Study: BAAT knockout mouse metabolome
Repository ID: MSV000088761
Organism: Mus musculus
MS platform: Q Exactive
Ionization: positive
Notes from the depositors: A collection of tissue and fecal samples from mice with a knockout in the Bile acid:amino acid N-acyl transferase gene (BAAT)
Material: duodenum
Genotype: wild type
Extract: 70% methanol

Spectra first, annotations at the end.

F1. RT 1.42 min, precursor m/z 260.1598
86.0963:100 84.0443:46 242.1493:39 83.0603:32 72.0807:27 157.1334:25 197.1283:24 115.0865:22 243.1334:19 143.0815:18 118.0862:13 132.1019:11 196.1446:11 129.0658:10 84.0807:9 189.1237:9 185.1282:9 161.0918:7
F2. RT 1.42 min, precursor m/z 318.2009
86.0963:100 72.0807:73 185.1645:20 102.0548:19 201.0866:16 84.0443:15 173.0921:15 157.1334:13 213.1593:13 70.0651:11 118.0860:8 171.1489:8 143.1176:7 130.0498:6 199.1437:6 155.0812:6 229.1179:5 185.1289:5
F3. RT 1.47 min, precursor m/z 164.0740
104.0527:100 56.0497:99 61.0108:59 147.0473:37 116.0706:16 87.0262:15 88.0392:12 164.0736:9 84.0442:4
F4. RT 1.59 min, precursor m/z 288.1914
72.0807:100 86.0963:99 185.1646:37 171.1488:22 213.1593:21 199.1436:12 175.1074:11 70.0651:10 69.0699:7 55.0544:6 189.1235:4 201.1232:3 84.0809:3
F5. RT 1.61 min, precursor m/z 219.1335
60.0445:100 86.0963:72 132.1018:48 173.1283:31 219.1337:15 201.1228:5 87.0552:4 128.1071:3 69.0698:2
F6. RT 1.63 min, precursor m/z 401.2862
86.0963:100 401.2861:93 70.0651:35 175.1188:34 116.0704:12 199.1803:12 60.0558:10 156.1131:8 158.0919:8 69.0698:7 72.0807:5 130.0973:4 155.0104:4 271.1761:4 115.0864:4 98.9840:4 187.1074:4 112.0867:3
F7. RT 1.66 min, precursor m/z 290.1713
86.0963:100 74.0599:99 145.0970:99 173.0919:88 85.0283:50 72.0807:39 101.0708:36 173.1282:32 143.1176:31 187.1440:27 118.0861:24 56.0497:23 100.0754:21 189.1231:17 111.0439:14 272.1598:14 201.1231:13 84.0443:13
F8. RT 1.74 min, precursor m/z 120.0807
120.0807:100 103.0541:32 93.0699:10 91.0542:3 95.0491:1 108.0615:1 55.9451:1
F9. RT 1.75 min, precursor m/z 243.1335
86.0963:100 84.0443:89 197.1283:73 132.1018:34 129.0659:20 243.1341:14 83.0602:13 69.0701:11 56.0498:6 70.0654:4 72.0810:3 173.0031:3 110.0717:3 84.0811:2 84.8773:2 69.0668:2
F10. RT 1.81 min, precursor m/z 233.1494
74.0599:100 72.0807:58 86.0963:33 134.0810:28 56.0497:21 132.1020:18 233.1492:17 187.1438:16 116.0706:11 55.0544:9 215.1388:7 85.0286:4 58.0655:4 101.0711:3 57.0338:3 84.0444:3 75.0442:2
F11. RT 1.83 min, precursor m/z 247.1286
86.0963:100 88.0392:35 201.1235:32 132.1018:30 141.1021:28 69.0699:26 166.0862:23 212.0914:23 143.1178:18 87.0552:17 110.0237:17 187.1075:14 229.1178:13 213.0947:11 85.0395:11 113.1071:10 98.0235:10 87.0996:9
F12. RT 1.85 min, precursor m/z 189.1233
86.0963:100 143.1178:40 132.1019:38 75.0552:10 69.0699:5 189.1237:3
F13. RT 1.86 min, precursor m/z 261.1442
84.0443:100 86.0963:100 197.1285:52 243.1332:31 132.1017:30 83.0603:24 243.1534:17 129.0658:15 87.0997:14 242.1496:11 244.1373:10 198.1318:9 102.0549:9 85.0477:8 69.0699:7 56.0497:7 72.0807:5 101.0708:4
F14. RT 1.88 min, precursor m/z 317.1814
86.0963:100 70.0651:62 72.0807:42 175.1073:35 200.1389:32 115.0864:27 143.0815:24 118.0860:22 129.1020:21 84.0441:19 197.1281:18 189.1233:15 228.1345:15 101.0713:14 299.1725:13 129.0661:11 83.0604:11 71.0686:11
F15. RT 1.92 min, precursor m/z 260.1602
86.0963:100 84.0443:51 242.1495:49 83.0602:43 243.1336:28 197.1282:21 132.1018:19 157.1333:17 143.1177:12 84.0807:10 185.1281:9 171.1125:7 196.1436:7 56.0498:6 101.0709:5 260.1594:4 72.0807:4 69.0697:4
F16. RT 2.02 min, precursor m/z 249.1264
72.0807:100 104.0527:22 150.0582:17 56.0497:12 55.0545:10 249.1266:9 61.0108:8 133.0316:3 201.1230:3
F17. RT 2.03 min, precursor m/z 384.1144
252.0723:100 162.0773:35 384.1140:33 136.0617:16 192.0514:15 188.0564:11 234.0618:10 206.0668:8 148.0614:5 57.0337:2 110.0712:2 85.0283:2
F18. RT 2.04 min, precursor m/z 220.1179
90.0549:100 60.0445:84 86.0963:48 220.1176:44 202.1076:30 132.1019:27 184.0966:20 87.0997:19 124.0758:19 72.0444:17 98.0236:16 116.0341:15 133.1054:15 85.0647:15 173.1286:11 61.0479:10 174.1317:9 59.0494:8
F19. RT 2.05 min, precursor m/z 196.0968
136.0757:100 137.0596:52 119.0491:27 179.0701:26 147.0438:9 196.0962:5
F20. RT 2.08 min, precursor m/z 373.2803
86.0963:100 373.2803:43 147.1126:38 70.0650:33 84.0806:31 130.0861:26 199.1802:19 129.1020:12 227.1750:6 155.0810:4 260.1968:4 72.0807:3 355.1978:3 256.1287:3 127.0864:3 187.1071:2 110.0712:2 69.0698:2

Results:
F1 (260.1598): C11H22N3O4+; most likely C11H21N3O4 as [M+H]+. No structure assigned. Class: Carboxylic acids and derivatives.
Assigned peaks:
m/z 72.0807 C4H10N+ loss of C7H12N2O4
m/z 83.0603 C4H7N2+ loss of C7H15NO4
m/z 84.0443 C4H6NO+ loss of C7H16N2O3
m/z 84.0807 C5H10N+ loss of C6H12N2O4
m/z 86.0963 C5H12N+ loss of C6H10N2O4
m/z 115.0865 C5H11N2O+ loss of C6H11NO3
m/z 118.0862 C5H12NO2+ loss of C6H10N2O2
m/z 129.0658 C5H9N2O2+ loss of C6H13NO2
m/z 132.1019 C6H14NO2+ loss of C5H8N2O2
m/z 143.0815 C6H11N2O2+ loss of C5H11NO2
m/z 157.1334 C8H17N2O+ loss of C3H5NO3
m/z 161.0918 C6H13N2O3+ loss of C5H9NO
m/z 185.1282 C9H17N2O2+ loss of C2H5NO2
m/z 189.1237 C8H17N2O3+ loss of C3H5NO
m/z 196.1446 C10H18N3O+ loss of CH2O2 + H2O
m/z 197.1283 C10H17N2O2+ loss of CH5NO2
m/z 242.1493 C11H20N3O3+ loss of H2O
m/z 243.1334 C11H19N2O4+ loss of NH3
Chance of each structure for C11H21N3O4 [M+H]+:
Gln-Ile, CCC(C)C(NC(=O)C(N)CCC(N)=O)C(=O)O (0.13)
Gln-Leu, CC(C)CC(NC(=O)C(N)CCC(N)=O)C(=O)O (0.04)
not listed (0.83)
F2 (318.2009): C14H28N3O5+; most likely C14H27N3O5 as [M+H]+. No structure assigned.
Assigned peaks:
m/z 70.0651 C4H8N+
m/z 72.0807 C4H10N+
m/z 84.0443 C4H6NO+
m/z 86.0963 C5H12N+
m/z 102.0548 C4H8NO2+
m/z 118.0860 C5H12NO2+
m/z 130.0498 C5H8NO3+ loss of C9H20N2O2
m/z 143.1176 C7H15N2O+ loss of C7H13NO4
m/z 155.0812 C7H11N2O2+ loss of C7H17NO3
m/z 157.1334 C8H17N2O+ loss of C6H11NO4
m/z 171.1489 C9H19N2O+ loss of C5H9NO4
m/z 173.0921 C7H13N2O3+ loss of C7H15NO2
m/z 185.1289 C9H17N2O2+ loss of C5H11NO3
m/z 185.1645 C10H21N2O+ loss of C4H7NO4
m/z 199.1437 C10H19N2O2+ loss of C4H9NO3
m/z 201.0866 C8H13N2O4+ loss of C6H15NO
m/z 213.1593 C11H21N2O2+ loss of C3H7NO3
m/z 229.1179 C10H17N2O4+ loss of C4H11NO
F3 (164.0740): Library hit: Methionine methyl ester; C6H13NO2S; [M+H]+; O=C(OC)C(N)CCSC.
Assigned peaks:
m/z 56.0497 C3H6N+ loss of C3H8O2S
m/z 61.0108 C2H5S+ loss of C4H9NO2
m/z 84.0442 C4H6NO+ loss of C2H8OS
m/z 87.0262 C4H7S+ loss of C2H7NO2
m/z 88.0392 C3H6NO2+ loss of C3H8S
m/z 104.0527 C4H10NS+ loss of C2H4O2
m/z 116.0706 C5H10NO2+ loss of CH4S
m/z 147.0473 C6H11O2S+ loss of NH3
m/z 164.0736 C6H14NO2S+ (precursor)
F4 (288.1914): C13H26N3O4+; most likely C13H25N3O4 as [M+H]+. No structure assigned.
Assigned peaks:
m/z 55.0544 C4H7+
m/z 69.0699 C5H9+
m/z 70.0651 C4H8N+
m/z 72.0807 C4H10N+
m/z 86.0963 C5H12N+
m/z 171.1488 C9H19N2O+ loss of C4H7NO3
m/z 175.1074 C7H15N2O3+ loss of C6H11NO
m/z 185.1646 C10H21N2O+ loss of C3H5NO3
m/z 199.1436 C10H19N2O2+ loss of C3H7NO2
m/z 213.1593 C11H21N2O2+ loss of C2H5NO2
Chance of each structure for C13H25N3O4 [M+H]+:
Ile-Val-Gly, CCC(C)C(N)C(=O)NC(C(=O)NCC(=O)O)C(C)C (0.43)
Val-Ile-Gly, CCC(C)C(NC(=O)C(N)C(C)C)C(=O)NCC(=O)O (0.04)
not listed (0.53)
F5 (219.1335): [M+H]+ of Serylleucine (C9H18N2O4); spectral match. CC(C)CC(NC(=O)C(N)CO)C(=O)O Stereochemistry is not determined.
Assigned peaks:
m/z 60.0445 C2H6NO+ loss of C7H13NO3
m/z 86.0963 C5H12N+ loss of C4H7NO4
m/z 87.0552 C3H7N2O+ loss of C6H12O3
m/z 128.1071 C7H14NO+ loss of C2H5NO3
m/z 132.1018 C6H14NO2+ loss of C3H5NO2
m/z 173.1283 C8H17N2O2+ loss of CH2O2
m/z 201.1228 C9H17N2O3+ loss of H2O
m/z 219.1337 C9H19N2O4+ (precursor)
F6 (401.2862): [M+H]+ of C18H36N6O4: isoleucylleucylarginine, CCC(C)C(N)C(=O)NC(CC(C)C)C(=O)NC(CCCN=C(N)N)C(=O)O, or an isomer much like it. Class: Polypeptides.
Assigned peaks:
m/z 69.0698 C5H9+
m/z 70.0651 C4H8N+
m/z 72.0807 C4H10N+
m/z 86.0963 C5H12N+
m/z 116.0704 C5H10NO2+
m/z 130.0973 C5H12N3O+
m/z 156.1131 C7H14N3O+
m/z 158.0919 C6H12N3O2+
m/z 175.1188 C6H15N4O2+
m/z 199.1803 C11H23N2O+
m/z 401.2861 C18H37N6O4+ (precursor)
Chance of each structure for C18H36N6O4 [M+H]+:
leucylleucylarginine, CC(C)CC(N)C(=O)NC(CC(C)C)C(=O)NC(CCCN=C(N)N)C(=O)O (0.30)
isoleucylleucylarginine, CCC(C)C(N)C(=O)NC(CC(C)C)C(=O)NC(CCCN=C(N)N)C(=O)O (0.04)
leucylisoleucylarginine, CCC(C)C(NC(=O)C(N)CC(C)C)C(=O)NC(CCCN=C(N)N)C(=O)O (0.03)
not listed (0.63)
F7 (290.1713): C12H24N3O5+; most likely C12H23N3O5 as [M+H]+. No structure assigned.
Assigned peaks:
m/z 56.0497 C3H6N+
m/z 72.0807 C4H10N+
m/z 74.0599 C3H8NO+
m/z 84.0443 C4H6NO+
m/z 85.0283 C4H5O2+
m/z 86.0963 C5H12N+
m/z 100.0754 C5H10NO+ loss of C7H14N2O4
m/z 101.0708 C4H9N2O+ loss of C8H15NO4
m/z 111.0439 C6H7O2+ loss of C6H17N3O3
m/z 118.0861 C5H12NO2+ loss of C7H12N2O3
m/z 143.1176 C7H15N2O+ loss of C5H9NO4
m/z 145.0970 C6H13N2O2+ loss of C6H11NO3
m/z 173.0919 C7H13N2O3+ loss of C5H11NO2
m/z 173.1282 C8H17N2O2+ loss of C4H7NO3
m/z 187.1440 C9H19N2O2+ loss of C3H5NO3
m/z 189.1231 C8H17N2O3+ loss of C4H7NO2
m/z 201.1231 C9H17N2O3+ loss of C3H7NO2
m/z 272.1598 C12H22N3O4+ loss of H2O
Chance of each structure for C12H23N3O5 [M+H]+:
Thr-Ala-Val, CC(NC(=O)C(N)C(C)O)C(=O)NC(C(=O)O)C(C)C (0.30)
Val-Ala-Thr, CC(NC(=O)C(N)C(C)C)C(=O)NC(C(=O)O)C(C)O (0.08)
not listed (0.62)
F8 (120.0807): Ion formula C8H10N+; adduct and structure open.
Assigned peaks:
m/z 91.0542 C7H7+ loss of CH3N
m/z 93.0699 C7H9+ loss of HCN
m/z 103.0541 C8H7+ loss of NH3
m/z 120.0807 C8H10N+ (precursor)
F9 (243.1335): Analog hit: Pyroglutamylvaline | CC(C)C(NC(=O)C1CCC(=O)N1)C(=O)O | [M+H]+ | delta +14.0157 | +CH2. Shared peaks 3, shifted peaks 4. That gives C11H18N2O4 ([M+H]+). Probably one more CH2 (methylated form or homolog); the site is not known. The formula is firmer than the structure.
Assigned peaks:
m/z 56.0498 C3H6N+ loss of C8H13NO4
m/z 69.0701 C5H9+ loss of C6H10N2O4
m/z 70.0654 C4H8N+ loss of C7H11NO4
m/z 72.0810 C4H10N+ loss of C7H9NO4
m/z 84.0443 C4H6NO+ loss of C7H13NO3
m/z 84.0811 C5H10N+ loss of C6H9NO4
m/z 86.0963 C5H12N+ loss of C6H7NO4
m/z 129.0659 C5H9N2O2+ loss of C6H10O2
m/z 132.1018 C6H14NO2+ loss of C5H5NO2
m/z 197.1283 C10H17N2O2+ loss of CH2O2
m/z 243.1341 C11H19N2O4+ (precursor)
F10 (233.1494): C10H21N2O4+; most likely C10H20N2O4 as [M+H]+. No structure assigned. Class: Carboxylic acids and derivatives.
Assigned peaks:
m/z 55.0544 C4H7+ loss of C6H14N2O4
m/z 56.0497 C3H6N+ loss of C7H15NO4
m/z 72.0807 C4H10N+ loss of C6H11NO4
m/z 74.0599 C3H8NO+ loss of C7H13NO3
m/z 86.0963 C5H12N+ loss of C5H9NO4
m/z 116.0706 C5H10NO2+ loss of C5H11NO2
m/z 132.1020 C6H14NO2+ loss of C4H7NO2
m/z 134.0810 C5H12NO3+ loss of C5H9NO
m/z 187.1438 C9H19N2O2+ loss of CH2O2
m/z 215.1388 C10H19N2O3+ loss of H2O
m/z 233.1492 C10H21N2O4+ (precursor)
Chance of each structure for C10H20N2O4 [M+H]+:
Thr-Ile, CCC(C)C(NC(=O)C(N)C(C)O)C(=O)O (0.30)
Threonylleucine, CC(C)CC(NC(=O)C(N)C(C)O)C(=O)O (0.07)
not listed (0.63)
F11 (247.1286): C10H18N2O5, seen as [M+H]+. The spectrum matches aspartylleucine, CC(C)CC(NC(=O)C(N)CC(=O)O)C(=O)O (MSI level 2). A positional isomer or stereoisomer could give the same spectrum.
Assigned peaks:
m/z 69.0699 C5H9+ loss of C5H10N2O5
m/z 85.0395 C3H5N2O+ loss of C7H14O4
m/z 86.0963 C5H12N+ loss of C5H7NO5
m/z 87.0552 C3H7N2O+ loss of C7H12O4
m/z 88.0392 C3H6NO2+ loss of C7H13NO3
m/z 98.0235 C4H4NO2+ loss of C6H15NO3
m/z 110.0237 C5H4NO2+ loss of C5H15NO3
m/z 113.1071 C6H13N2+ loss of C4H6O5
m/z 132.1018 C6H14NO2+ loss of C4H5NO3
m/z 141.1021 C7H13N2O+ loss of C3H6O4
m/z 143.1178 C7H15N2O+ loss of C3H4O4
m/z 166.0862 C9H12NO2+ loss of CH7NO3
m/z 187.1075 C8H15N2O3+ loss of C2H4O2
m/z 201.1235 C9H17N2O3+ loss of CH2O2
m/z 212.0914 C10H14NO4+ loss of H2O + NH3
m/z 229.1178 C10H17N2O4+ loss of H2O
F12 (189.1233): Ion formula C8H17N2O3+; adduct and structure open.
Assigned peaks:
m/z 69.0699 C5H9+ loss of C3H8N2O3
m/z 75.0552 C2H7N2O+ loss of C6H10O2
m/z 86.0963 C5H12N+ loss of C3H5NO3
m/z 132.1019 C6H14NO2+ loss of C2H3NO
m/z 143.1178 C7H15N2O+ loss of CH2O2
m/z 189.1237 C8H17N2O3+ (precursor)
F13 (261.1442): C11H21N2O5+; most likely C11H20N2O5 as [M+H]+. No structure assigned. Class: Carboxylic acids and derivatives.
Assigned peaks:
m/z 56.0497 C3H6N+
m/z 69.0699 C5H9+ loss of C6H12N2O5
m/z 72.0807 C4H10N+ loss of C7H11NO5
m/z 83.0603 C4H7N2+ loss of C7H14O5
m/z 84.0443 C4H6NO+ loss of C7H15NO4
m/z 86.0963 C5H12N+ loss of C6H9NO5
m/z 102.0549 C4H8NO2+ loss of C7H13NO3
m/z 129.0658 C5H9N2O2+ loss of C6H12O3
m/z 132.1017 C6H14NO2+ loss of C5H7NO3
m/z 197.1285 C10H17N2O2+ loss of CH2O2 + H2O
m/z 243.1332 C11H19N2O4+ loss of H2O
Chance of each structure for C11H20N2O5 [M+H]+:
glutamylisoleucine, CCC(C)C(NC(=O)C(N)CCC(=O)O)C(=O)O (0.43)
Glu-Leu, CC(C)CC(NC(=O)C(N)CCC(=O)O)C(=O)O (0.03)
gamma-Glu-Ile, CCC(C)C(NC(=O)CCC(N)C(=O)O)C(=O)O (0.03)
not listed (0.51)
F14 (317.1814): Ion formula probably C13H25N4O5+.
Assigned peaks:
m/z 70.0651 C4H8N+
m/z 72.0807 C4H10N+
m/z 83.0604 C4H7N2+
m/z 84.0441 C4H6NO+
m/z 86.0963 C5H12N+
m/z 101.0713 C4H9N2O+
m/z 115.0864 C5H11N2O+
m/z 118.0860 C5H12NO2+ loss of C8H13N3O3
m/z 129.0661 C5H9N2O2+ loss of C8H16N2O3
m/z 129.1020 C6H13N2O+ loss of C7H12N2O4
m/z 143.0815 C6H11N2O2+ loss of C7H14N2O3
m/z 175.1073 C7H15N2O3+ loss of C6H10N2O2
m/z 189.1233 C8H17N2O3+ loss of C5H8N2O2
m/z 197.1281 C10H17N2O2+ loss of C3H8N2O3
m/z 200.1389 C9H18N3O2+ loss of C4H7NO3
m/z 228.1345 C10H18N3O3+ loss of C3H7NO2
Chance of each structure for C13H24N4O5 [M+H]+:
Gln-Ile-Gly, CCC(C)C(NC(=O)C(N)CCC(N)=O)C(=O)NCC(=O)O (0.08)
Gln-Leu-Gly, CC(C)CC(NC(=O)C(N)CCC(N)=O)C(=O)NCC(=O)O (0.05)
Gln-Gly-Ile, CCC(C)C(NC(=O)CNC(=O)C(N)CCC(N)=O)C(=O)O (0.04)
not listed (0.83)
F15 (260.1602): C11H22N3O4+; most likely C11H21N3O4 as [M+H]+. No structure assigned.
Assigned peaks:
m/z 56.0498 C3H6N+
m/z 72.0807 C4H10N+ loss of C7H12N2O4
m/z 83.0602 C4H7N2+ loss of C7H15NO4
m/z 84.0443 C4H6NO+ loss of C7H16N2O3
m/z 84.0807 C5H10N+ loss of C6H12N2O4
m/z 86.0963 C5H12N+ loss of C6H10N2O4
m/z 101.0709 C4H9N2O+ loss of C7H13NO3
m/z 132.1018 C6H14NO2+ loss of C5H8N2O2
m/z 143.1177 C7H15N2O+ loss of C4H7NO3
m/z 157.1333 C8H17N2O+ loss of C3H5NO3
m/z 171.1125 C8H15N2O2+ loss of C3H7NO2
m/z 185.1281 C9H17N2O2+ loss of C2H5NO2
m/z 196.1436 C10H18N3O+ loss of CH2O2 + H2O
m/z 197.1282 C10H17N2O2+ loss of CH5NO2
m/z 242.1495 C11H20N3O3+ loss of H2O
m/z 243.1336 C11H19N2O4+ loss of NH3
m/z 260.1594 C11H22N3O4+ (precursor)
Chance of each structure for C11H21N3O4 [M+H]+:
Gln-Ile, CCC(C)C(NC(=O)C(N)CCC(N)=O)C(=O)O (0.13)
Gln-Leu, CC(C)CC(NC(=O)C(N)CCC(N)=O)C(=O)O (0.04)
not listed (0.83)
F16 (249.1264): C10H20N2O3S, [M+H]+, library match (level 2). SMILES CSCCC(NC(=O)C(N)C(C)C)C(=O)O.
Assigned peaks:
m/z 55.0545 C4H7+ loss of C6H14N2O3S
m/z 56.0497 C3H6N+ loss of C7H15NO3S
m/z 72.0807 C4H10N+ valine immonium
m/z 104.0527 C4H10NS+ loss of C6H11NO3
m/z 133.0316 C5H9O2S+ loss of C5H12N2O
m/z 150.0582 C5H12NO2S+ loss of C5H9NO
m/z 201.1230 C9H17N2O3+ loss of CH4S
m/z 249.1266 C10H21N2O3S+ (precursor)
F17 (384.1144): C14H17N5O8, seen as [M+H]+. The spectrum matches S-N6-succinyladenosine, O=C(O)CC(Nc1ncnc2c1ncn2C1OC(CO)C(O)C1O)C(=O)O (MSI level 2).
Assigned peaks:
m/z 85.0283 C4H5O2+
m/z 136.0617 C5H6N5+ protonated adenine
m/z 148.0614 C6H6N5+
m/z 162.0773 C7H8N5+
m/z 188.0564 C8H6N5O+ loss of C6H12O7
m/z 192.0514 C7H6N5O2+ loss of C7H12O6
m/z 206.0668 C8H8N5O2+ loss of C6H10O6
m/z 234.0618 C9H8N5O3+ loss of C5H10O5
m/z 252.0723 C9H10N5O4+ loss of C5H8O4
m/z 384.1140 C14H18N5O8+ (precursor)
F18 (220.1179): C9H17NO5, [M+H]+: pantothenic acid or an isomer (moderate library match). CC(C)(CO)C(O)C(=O)NCCC(=O)O.
Assigned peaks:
m/z 59.0494 C3H7O+ loss of C6H11NO4
m/z 72.0444 C3H6NO+ loss of C6H12O4
m/z 85.0647 C5H9O+ loss of C4H9NO4
m/z 86.0963 C5H12N+ loss of C4H6O5
m/z 90.0549 C3H8NO2+ loss of C6H10O3
m/z 98.0236 C4H4NO2+ loss of C5H14O3
m/z 116.0341 C4H6NO3+ loss of C5H12O2
m/z 124.0758 C7H10NO+ loss of C2H8O4
m/z 184.0966 C9H14NO3+ loss of 2 H2O
m/z 202.1076 C9H16NO4+ loss of H2O
m/z 220.1176 C9H18NO5+ (precursor)
F19 (196.0968): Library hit: Tyrosine methyl ester; C10H13NO3; [M+H]+; COC(=O)C(N)Cc1ccc(O)cc1.
Assigned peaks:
m/z 119.0491 C8H7O+ loss of C2H7NO2
m/z 136.0757 C8H10NO+ tyrosine immonium
m/z 137.0596 C8H9O2+ loss of C2H5NO
m/z 147.0438 C9H7O2+ loss of CH7NO
m/z 179.0701 C10H11O3+ loss of NH3
m/z 196.0962 C10H14NO3+ (precursor)
F20 (373.2803): [M+H]+ of isoleucylisoleucyllysine (C18H36N4O4); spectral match. CCC(C)C(N)C(=O)NC(C(=O)NC(CCCCN)C(=O)O)C(C)CC A positional isomer or stereoisomer could give the same spectrum.
Assigned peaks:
m/z 70.0650 C4H8N+
m/z 72.0807 C4H10N+
m/z 84.0806 C5H10N+
m/z 86.0963 C5H12N+
m/z 110.0712 C5H8N3+
m/z 129.1020 C6H13N2O+
m/z 130.0861 C6H12NO2+
m/z 147.1126 C6H15N2O2+
m/z 199.1802 C11H23N2O+ loss of C7H14N2O3
m/z 227.1750 C12H23N2O2+ loss of C6H14N2O2
m/z 260.1968 C12H26N3O3+ loss of C6H11NO
m/z 373.2803 C18H37N4O4+ (precursor)
